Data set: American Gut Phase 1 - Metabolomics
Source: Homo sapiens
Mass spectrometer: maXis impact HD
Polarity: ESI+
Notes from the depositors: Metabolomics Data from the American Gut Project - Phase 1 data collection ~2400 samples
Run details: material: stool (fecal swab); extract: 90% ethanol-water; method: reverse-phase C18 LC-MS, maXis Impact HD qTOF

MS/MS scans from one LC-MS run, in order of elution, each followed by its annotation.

{"Title": 1, "Precursor": 286.1443, "Z": "1+", "RetentionTimeS": 298, "mz_array": [286.144, 202.058, 201.056, 173.060, 171.046, 151.098, 143.049, 135.045, 115.054, 86.096], "intensity_array": [997, 103, 1000, 87, 136, 43, 111, 279, 126, 26], "ion": ["precursor", "", "C12H9O3+ (*C(=O)C=CC=Cc1ccc2c(c1)OCO2)", "C11H9O2+ (*C=CC=Cc1ccc2c(c1)OCO2)", "", "", "C10H7O+ (C7H13NO2 lost)", "C8H7O2+ (C9H13NO lost)", "C9H7+ (C8H13NO3 lost)", "C5H12N+ (*N1CCCCC1)"]}
Interpretation: [M+H]+, C17H19NO3, O=C(C=CC=Cc1ccc2c(c1)OCO2)N1CCCCC1, Piperine [level 2]

{"Title": 2, "Precursor": 781.5614, "Z": "1+", "RetentionTimeS": 299, "mz_array": [781.564, 392.281, 391.285, 374.281, 373.276, 357.277, 356.265, 355.263, 338.259, 337.251, 177.091, 151.111, 133.086, 89.058], "intensity_array": [140, 144, 922, 133, 551, 106, 176, 1000, 122, 263, 180, 131, 177, 104], "ion": ["precursor", "", "C24H39O4+", "", "C24H37O3+", "", "", "C24H35O2+", "", "", "C11H13O2+", "C10H15O+", "", ""]}
Interpretation: The ion is C48H77O8+. (p = 1.00)

{"Title": 3, "Precursor": 286.1448, "Z": "1+", "RetentionTimeS": 300, "mz_array": [286.144, 202.058, 201.054, 201.017, 173.062, 171.043, 159.044, 151.101, 143.049, 135.045, 129.069, 115.054, 112.074, 86.098], "intensity_array": [1000, 45, 542, 18, 52, 53, 18, 14, 88, 109, 14, 50, 22, 30], "ion": ["precursor", "", "C12H9O3+ (*C(=O)C=CC=Cc1ccc2c(c1)OCO2)", "", "", "", "C10H7O2+ (C7H13NO lost)", "", "C10H7O+ (C7H13NO2 lost)", "C8H7O2+ (C9H13NO lost)", "", "C9H7+ (C8H13NO3 lost)", "", "C5H12N+ (*N1CCCCC1)"]}
Interpretation: [M+H]+ of Piperine (C17H19NO3); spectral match. O=C(C=CC=Cc1ccc2c(c1)OCO2)N1CCCCC1

{"Title": 4, "Precursor": 373.2747, "Z": "1+", "RetentionTimeS": 300, "mz_array": [373.273, 356.266, 355.264, 337.256, 213.165, 211.153, 199.150, 173.132, 147.117, 145.105, 137.095, 133.100, 127.077, 119.088], "intensity_array": [481, 177, 1000, 379, 91, 80, 90, 81, 135, 150, 77, 99, 96, 102], "ion": ["precursor", "", "C24H35O2+ (H2O lost)", "", "", "", "", "C13H17+", "C11H15+", "", "", "", "", ""]}
Interpretation: The ion is C24H37O3+. Possibly formed in the source. (p = 0.99)

{"Title": 5, "Precursor": 391.2850, "Z": "1+", "RetentionTimeS": 301, "mz_array": [391.287, 374.277, 373.274, 356.267, 355.263, 338.257, 337.254, 319.243, 213.164, 199.148, 159.117, 147.118, 145.102, 133.103], "intensity_array": [82, 143, 669, 216, 1000, 64, 326, 65, 67, 79, 66, 47, 47, 51], "ion": ["precursor", "", "C24H37O3+ (H2O lost)", "", "C24H35O2+ (2 H2O lost)", "", "C24H33O+ (3 H2O lost)", "C24H31+ (H8O4 lost)", "C16H21+ (C8H18O4 lost)", "C15H19+ (C9H20O4 lost)", "C12H15+", "C11H15+", "C11H13+", ""]}
Interpretation: The ion is C24H39O4+. Likely class: Steroids and steroid derivatives. Possibly formed in the source. (p = 1.00)

{"Title": 6, "Precursor": 781.5628, "Z": "1+", "RetentionTimeS": 302, "mz_array": [781.560, 779.520, 778.511, 393.288, 392.288, 391.285, 374.278, 373.274, 356.267, 355.264, 338.256, 337.252, 319.243, 171.138], "intensity_array": [117, 44, 66, 51, 231, 1000, 190, 630, 214, 894, 81, 308, 62, 105], "ion": ["precursor", "", "", "", "", "C24H39O4+", "", "C24H37O3+", "", "C24H35O2+", "", "C24H33O+", "C24H31+", "C10H19O2+"]}
Interpretation: The ion is C48H77O8+. (p = 1.00)

{"Title": 7, "Precursor": 389.2697, "Z": "1+", "RetentionTimeS": 309, "mz_array": [389.269, 387.216, 372.260, 371.261, 354.254, 353.247, 335.238, 241.160, 199.149, 173.135, 171.120, 159.118, 145.101, 121.102], "intensity_array": [936, 90, 160, 465, 235, 1000, 304, 100, 122, 153, 147, 103, 107, 100], "ion": ["precursor", "", "", "C24H35O3+ (H2O lost)", "", "C24H33O2+ (2 H2O lost)", "C24H31O+ (3 H2O lost)", "", "C15H19+ (C9H18O4 lost)", "", "", "C12H15+", "C11H13+", "C9H13+"]}
Interpretation: The ion is C24H37O4+. (p = 1.00).
Possible structures (probability): 3,12-Diketocholanic acid, CC(CCC(=O)O)C1CCC2C3CCC4CC(=O)CCC4(C)C3CC(=O)C12C as [M+H]+ (0.10); CC(CCC(=O)O)C1CCC2C3C(O)C(O)C4CC(O)CCC4(C)C3CC(O)C12C as [M+H-2H2O]+ (0.06); 3beta,7alpha,12alpha-Trihydroxychol-5-en-24-oic Acid, CC(CCC(=O)O)C1CCC2C3C(O)C=C4CC(O)CCC4(C)C3CC(O)C12C as [M+H-H2O]+ (0.04); none of these (0.80)

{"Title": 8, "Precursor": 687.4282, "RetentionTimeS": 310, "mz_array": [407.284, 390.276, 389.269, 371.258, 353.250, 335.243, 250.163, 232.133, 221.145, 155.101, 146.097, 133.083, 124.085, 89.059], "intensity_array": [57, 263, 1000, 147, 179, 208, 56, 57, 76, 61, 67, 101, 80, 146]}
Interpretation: Unknown.

{"Title": 9, "Precursor": 389.2695, "Z": "1+", "RetentionTimeS": 310, "mz_array": [389.269, 372.257, 371.258, 354.247, 353.247, 336.243, 335.237, 325.257, 229.162, 197.133, 191.144, 159.116, 133.102, 119.090], "intensity_array": [866, 122, 700, 246, 1000, 109, 532, 98, 105, 123, 122, 107, 100, 103], "ion": ["precursor", "", "C24H35O3+ (H2O lost)", "", "C24H33O2+ (2 H2O lost)", "", "C24H31O+ (3 H2O lost)", "", "", "C15H17+ (C9H20O4 lost)", "C13H19O+ (C11H18O3 lost)", "", "", ""]}
Interpretation: The ion is C24H37O4+. (p = 1.00).
Possible structures (probability): 7-Ketodeoxycholic acid, CC(CCC(=O)O)C1CCC2C3C(=O)CC4CC(O)CCC4(C)C3CC(O)C12C as [M+H-H2O]+ (0.11); 3,12-Diketocholanic acid, CC(CCC(=O)O)C1CCC2C3CCC4CC(=O)CCC4(C)C3CC(=O)C12C as [M+H]+ (0.08); 7alpha-hydroxy-3-oxochol-4-en-24-oate, CC(CCC(=O)O)C1CCC2C3C(O)CC4=CC(=O)CCC4(C)C3CCC12C as [M+H]+ (0.05); none of these (0.76)

{"Title": 10, "Precursor": 411.1994, "Z": "1+", "RetentionTimeS": 315, "mz_array": [411.200, 409.223, 352.183, 351.178, 349.195, 291.158, 189.164, 167.143, 150.133, 149.133, 121.100, 119.085, 107.086, 93.072], "intensity_array": [1000, 151, 43, 125, 21, 37, 13, 19, 16, 152, 25, 40, 19, 33], "ion": ["precursor", "", "", "C17H28NaO6+ (C2H4O2 lost)", "", "C15H24NaO4+ (C4H8O4 lost)", "C14H21+", "C11H19O+", "", "C11H17+", "", "C9H11+", "C8H11+", ""]}
Interpretation: Ion C19H32NaO8+, likely [M+Na]+ of C19H32O8; structure open. (p = 0.95)

{"Title": 11, "Precursor": 297.2428, "Z": "1+", "RetentionTimeS": 317, "mz_array": [297.244, 280.235, 279.231, 278.225, 277.222, 261.218, 203.127, 165.072, 139.113, 137.133, 133.100, 125.097, 121.101, 83.052], "intensity_array": [371, 136, 1000, 74, 67, 104, 80, 70, 80, 98, 111, 108, 140, 102], "ion": ["precursor", "", "C18H31O2+ (H2O lost)", "", "", "", "", "", "", "C10H17+ (C8H16O3 lost)", "", "C8H13O+ (C10H20O2 lost)", "C9H13+ (C9H20O3 lost)", ""]}
Interpretation: The ion is C18H33O3+. (p = 1.00)

{"Title": 12, "Precursor": 375.2899, "Z": "1+", "RetentionTimeS": 321, "mz_array": [375.288, 358.284, 357.279, 195.140, 193.124, 177.131, 175.150, 163.111, 161.133, 149.134, 135.117, 121.102, 119.086, 95.087], "intensity_array": [75, 237, 1000, 84, 56, 68, 95, 65, 56, 105, 63, 86, 63, 55], "ion": ["precursor", "", "C24H37O2+ (H2O lost)", "", "", "", "C13H19+", "C11H15O+", "C12H17+", "C11H17+", "C10H15+", "C9H13+", "C9H11+", ""]}
Interpretation: The ion is C24H39O3+. (p = 1.00)

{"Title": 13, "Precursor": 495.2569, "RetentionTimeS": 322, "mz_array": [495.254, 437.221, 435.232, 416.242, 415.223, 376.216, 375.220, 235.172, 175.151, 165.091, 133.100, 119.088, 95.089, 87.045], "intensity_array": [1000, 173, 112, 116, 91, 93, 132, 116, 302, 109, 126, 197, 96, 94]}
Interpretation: Unassigned.

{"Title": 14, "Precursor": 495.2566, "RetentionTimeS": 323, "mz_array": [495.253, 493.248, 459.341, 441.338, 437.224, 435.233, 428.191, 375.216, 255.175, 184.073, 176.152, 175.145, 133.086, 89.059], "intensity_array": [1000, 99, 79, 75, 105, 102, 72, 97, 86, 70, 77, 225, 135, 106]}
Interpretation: Unknown.

{"Title": 15, "Precursor": 373.2747, "Z": "1+", "RetentionTimeS": 324, "mz_array": [373.271, 356.268, 355.265, 338.255, 337.251, 279.211, 268.269, 243.178, 231.180, 227.180, 225.166, 213.161, 109.101, 107.083], "intensity_array": [278, 297, 1000, 82, 249, 79, 128, 103, 80, 74, 96, 125, 92, 80], "ion": ["precursor", "", "C24H35O2+ (H2O lost)", "", "", "C21H27+ (C3H10O3 lost)", "", "", "", "C17H23+ (C7H14O3 lost)", "", "", "C8H13+", ""]}
Interpretation: The ion is C24H37O3+. (p = 0.98)

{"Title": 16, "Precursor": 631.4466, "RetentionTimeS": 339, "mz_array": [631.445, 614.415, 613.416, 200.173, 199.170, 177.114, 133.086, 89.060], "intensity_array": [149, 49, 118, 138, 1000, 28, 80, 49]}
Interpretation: No annotation.

{"Title": 17, "Precursor": 439.2304, "Z": "1+", "RetentionTimeS": 343, "mz_array": [439.232, 437.250, 423.338, 380.214, 379.211, 377.235, 319.189, 318.216, 259.170, 199.170, 178.168, 177.163, 135.115, 93.066], "intensity_array": [1000, 174, 22, 66, 198, 48, 116, 30, 31, 82, 22, 59, 49, 22], "ion": ["precursor", "", "", "", "C19H32NaO6+ (C2H4O2 lost)", "", "C17H28NaO4+ (C4H8O4 lost)", "", "", "C12H23O2+", "", "", "", ""]}
Interpretation: Ion C21H36NaO8+, likely [M+Na]+ of C21H36O8; structure open. Likely class: Carboxylic acids and derivatives. (p = 0.95)

{"Title": 18, "Precursor": 496.3402, "Z": "1+", "RetentionTimeS": 346, "mz_array": [496.346, 489.327, 457.191, 419.181, 336.239, 233.123, 220.137, 199.165, 185.079, 184.074, 145.074, 125.001, 104.109, 86.099], "intensity_array": [293, 45, 36, 40, 40, 36, 35, 44, 46, 1000, 39, 101, 36, 46], "ion": ["precursor", "", "", "", "", "", "", "", "", "C5H15NO4P+", "", "C2H6O4P+", "", ""]}
Interpretation: Level 3: LPC 16:0 | C24H50NO7P | [M+H]+.

{"Title": 19, "Precursor": 255.2326, "Z": "1+", "RetentionTimeS": 347, "mz_array": [237.222, 219.212, 167.142, 163.149, 153.128, 149.133, 139.112, 135.118, 129.091, 125.097, 121.102, 97.102, 97.065, 83.086], "intensity_array": [916, 1000, 223, 294, 192, 368, 306, 336, 173, 165, 332, 176, 204, 291], "ion": ["C16H29O+ (H2O lost)", "C16H27+ (2 H2O lost)", "", "", "C10H17O+ (C6H14O lost)", "", "C9H15O+ (C7H16O lost)", "C10H15+ (C6H16O2 lost)", "C7H13O2+ (C9H18 lost)", "C8H13O+ (C8H18O lost)", "C9H13+ (C7H18O2 lost)", "C7H13+ (C9H18O2 lost)", "C6H9O+ (C10H22O lost)", "C6H11+ (C10H20O2 lost)"]}
Interpretation: The ion is C16H31O2+. (p = 1.00)

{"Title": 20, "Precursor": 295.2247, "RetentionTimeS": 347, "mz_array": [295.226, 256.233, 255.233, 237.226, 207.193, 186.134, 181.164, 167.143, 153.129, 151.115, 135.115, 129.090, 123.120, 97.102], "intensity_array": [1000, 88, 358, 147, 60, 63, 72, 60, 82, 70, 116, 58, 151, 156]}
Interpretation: Not annotated.

{"Title": 21, "Precursor": 255.2327, "Z": "1+", "RetentionTimeS": 348, "mz_array": [255.234, 237.222, 219.211, 181.158, 163.149, 153.129, 149.133, 135.118, 125.097, 121.102, 97.101, 85.100, 83.086, 81.070], "intensity_array": [333, 894, 1000, 252, 295, 344, 301, 382, 232, 292, 279, 232, 339, 266], "ion": ["precursor", "C16H29O+ (H2O lost)", "C16H27+ (2 H2O lost)", "", "", "C10H17O+ (C6H14O lost)", "", "C10H15+ (C6H16O2 lost)", "C8H13O+ (C8H18O lost)", "C9H13+ (C7H18O2 lost)", "C7H13+ (C9H18O2 lost)", "C6H13+ (C10H18O2 lost)", "C6H11+ (C10H20O2 lost)", "C6H9+ (C10H22O2 lost)"]}
Interpretation: The ion is C16H31O2+. (p = 1.00)

{"Title": 22, "Precursor": 496.3400, "Z": "1+", "RetentionTimeS": 351, "mz_array": [496.341, 478.331, 258.111, 185.077, 184.074, 166.062, 125.000, 104.107, 86.097], "intensity_array": [1000, 46, 28, 32, 679, 15, 59, 207, 25], "ion": ["precursor", "C24H49NO6P+ (H2O lost)", "C8H21NO6P+", "", "C5H15NO4P+", "", "C2H6O4P+", "C5H14NO+", ""]}
Interpretation: Lipid: LPC 16:0 (C24H50NO7P, [M+H]+).

{"Title": 23, "Precursor": 431.3142, "Z": "1+", "RetentionTimeS": 351, "mz_array": [431.319, 413.301, 395.297, 327.275, 326.270, 298.273, 251.237, 233.224, 163.072, 145.061, 133.085, 116.034, 109.100, 106.053], "intensity_array": [126, 447, 150, 299, 1000, 169, 138, 120, 283, 464, 122, 155, 122, 377], "ion": ["", "C22H41N2O5+ (H2O lost)", "", "", "C19H36NO3+ (C3H7NO3 lost)", "", "C17H31O+ (C5H12N2O5 lost)", "", "C5H11N2O4+", "C5H9N2O3+", "", "C4H6NO3+", "", "C6H6N2+•"]}
Interpretation: Ion C22H43N2O6+, likely [M+H]+ of C22H42N2O6; structure open. (p = 0.92).
Possible structures for C22H42N2O6 [M+H]+ (probability): N-3-hydroxy-13-methyl-hexadecanoyl glycyl-serine, CC(C)CCCCCCCCCCCC(O)CC(=O)NCC(=O)NC(CO)C(=O)O (0.46); CCCCCCCCCCCCCCC(O)CC(=O)NCC(=O)NC(CO)C(=O)O (in silico) (0.04); none of these (0.50)

{"Title": 24, "Precursor": 496.3398, "Z": "1+", "RetentionTimeS": 351, "mz_array": [496.341, 479.332, 478.330, 313.274, 258.109, 185.078, 184.074, 125.000, 105.111, 104.107, 86.096], "intensity_array": [1000, 10, 47, 26, 20, 39, 476, 54, 11, 200, 18], "ion": ["precursor", "", "C24H49NO6P+ (H2O lost)", "C19H37O3+ (C5H14NO4P lost)", "", "", "C5H15NO4P+", "C2H6O4P+", "", "C5H14NO+", ""]}
Interpretation: Fragments are those of a lysophosphatidylcholine. Mass fits LPC 16:0, C24H50NO7P, as [M+H]+.

{"Title": 25, "Precursor": 496.3399, "Z": "1+", "RetentionTimeS": 352, "mz_array": [496.340, 478.330, 313.275, 258.112, 185.078, 184.074, 166.062, 125.001, 105.110, 104.107, 86.097], "intensity_array": [1000, 32, 22, 17, 36, 577, 17, 46, 14, 206, 29], "ion": ["precursor", "C24H49NO6P+ (H2O lost)", "", "", "", "C5H15NO4P+", "", "C2H6O4P+", "", "C5H14NO+", "C5H12N+"]}
Interpretation: [M+H]+ of LPC 16:0, C24H50NO7P (rule-based lipid annotation).

{"Title": 26, "Precursor": 431.3123, "Z": "1+", "RetentionTimeS": 352, "mz_array": [431.313, 414.307, 413.302, 327.274, 326.268, 298.271, 280.264, 251.238, 177.164, 163.071, 149.137, 145.061, 106.049, 81.072], "intensity_array": [108, 63, 1000, 189, 961, 101, 304, 107, 108, 223, 67, 339, 414, 60], "ion": ["precursor", "", "C22H41N2O5+ (H2O lost)", "", "C19H36NO3+ (C3H7NO3 lost)", "", "C18H34NO+ (C4H9NO5 lost)", "C17H31O+ (C5H12N2O5 lost)", "C13H21+", "C5H11N2O4+", "", "C5H9N2O3+", "C3H8NO3+", ""]}
Interpretation: Ion C22H43N2O6+, likely [M+H]+ of C22H42N2O6; structure open. Likely class: Carboxylic acids and derivatives. (p = 0.96).
Possible structures for C22H42N2O6 [M+H]+ (probability): N-3-hydroxy-13-methyl-hexadecanoyl glycyl-serine, CC(C)CCCCCCCCCCCC(O)CC(=O)NCC(=O)NC(CO)C(=O)O (0.46); CCCCCCCCCCCCCCC(O)CC(=O)NCC(=O)NC(CO)C(=O)O (in silico) (0.04); none of these (0.50)

{"Title": 27, "Precursor": 431.3122, "Z": "1+", "RetentionTimeS": 353, "mz_array": [431.315, 414.309, 413.301, 395.291, 327.273, 326.269, 308.261, 298.272, 295.232, 280.264, 251.235, 163.073, 145.060, 106.050], "intensity_array": [190, 157, 753, 77, 185, 1000, 72, 127, 59, 133, 60, 196, 285, 439], "ion": ["precursor", "", "C22H41N2O5+ (H2O lost)", "C22H39N2O4+ (2 H2O lost)", "", "C19H36NO3+ (C3H7NO3 lost)", "", "", "", "C18H34NO+ (C4H9NO5 lost)", "", "", "", "C3H8NO3+"]}
Interpretation: Ion C22H43N2O6+, likely [M+H]+ of C22H42N2O6; structure open. (p = 0.98).
Possible structures for C22H42N2O6 [M+H]+ (probability): N-3-hydroxy-13-methyl-hexadecanoyl glycyl-serine, CC(C)CCCCCCCCCCCC(O)CC(=O)NCC(=O)NC(CO)C(=O)O (0.46); CCCCCCCCCCCCCCC(O)CC(=O)NCC(=O)NC(CO)C(=O)O (in silico) (0.04); none of these (0.50)

{"Title": 28, "Precursor": 271.2277, "Z": "1+", "RetentionTimeS": 358, "mz_array": [271.227, 253.217, 235.206, 225.222, 217.196, 179.148, 165.132, 151.145, 141.129, 113.096, 97.104, 85.101, 83.088, 81.070], "intensity_array": [1000, 161, 137, 208, 123, 50, 83, 50, 70, 392, 79, 188, 54, 62], "ion": ["precursor", "C16H29O2+ (H2O lost)", "C16H27O+ (2 H2O lost)", "C15H29O+ (CH2O2 lost)", "C16H25+ (3 H2O lost)", "", "", "", "", "C7H13O+ (C9H18O2 lost)", "", "C6H13+ (C10H18O3 lost)", "", "C6H9+ (C10H22O3 lost)"]}
Interpretation: The ion is C16H31O3+. (p = 1.00)

{"Title": 29, "Precursor": 271.2277, "Z": "1+", "RetentionTimeS": 359, "mz_array": [271.229, 253.217, 235.205, 225.222, 217.194, 212.203, 151.149, 137.132, 133.102, 113.097, 109.102, 97.101, 95.085, 85.102], "intensity_array": [1000, 205, 184, 210, 159, 66, 62, 88, 86, 361, 64, 103, 77, 199], "ion": ["precursor", "C16H29O2+ (H2O lost)", "C16H27O+ (2 H2O lost)", "C15H29O+ (CH2O2 lost)", "", "", "C11H19+ (C5H12O3 lost)", "C10H17+ (C6H14O3 lost)", "", "C7H13O+ (C9H18O2 lost)", "C8H13+ (C8H18O3 lost)", "C7H13+ (C9H18O3 lost)", "C7H11+ (C9H20O3 lost)", "C6H13+ (C10H18O3 lost)"]}
Interpretation: The ion is C16H31O3+. (p = 1.00)

{"Title": 30, "Precursor": 253.2164, "Z": "1+", "RetentionTimeS": 360, "mz_array": [235.204, 225.219, 217.188, 207.206, 152.115, 137.133, 123.116, 121.100, 113.097, 97.099, 95.087, 93.072, 85.101, 83.085], "intensity_array": [214, 228, 106, 86, 108, 149, 102, 97, 1000, 221, 244, 70, 291, 205], "ion": ["", "", "", "", "", "C10H17+ (C6H12O2 lost)", "C9H15+ (C7H14O2 lost)", "", "C7H13O+ (C9H16O lost)", "", "C7H11+ (C9H18O2 lost)", "", "C6H13+ (C10H16O2 lost)", "C6H11+ (C10H18O2 lost)"]}
Interpretation: The ion is C16H29O2+. (p = 0.97)
